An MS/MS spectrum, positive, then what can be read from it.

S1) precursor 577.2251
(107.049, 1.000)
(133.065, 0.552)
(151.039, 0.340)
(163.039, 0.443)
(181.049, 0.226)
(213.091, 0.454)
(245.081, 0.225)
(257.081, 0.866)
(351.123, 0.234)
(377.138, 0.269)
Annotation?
No confident match or formula. Retention 283 s.

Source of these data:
Sample origin: Mus musculus
MS platform: Q Exactive
Study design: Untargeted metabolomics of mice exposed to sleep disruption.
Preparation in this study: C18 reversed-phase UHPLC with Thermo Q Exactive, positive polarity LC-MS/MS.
Treatment: sleep disruption (group not specified)
Method: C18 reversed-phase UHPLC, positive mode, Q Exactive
Strain: C57BL/6N
Dataset: ONR MouseStudy
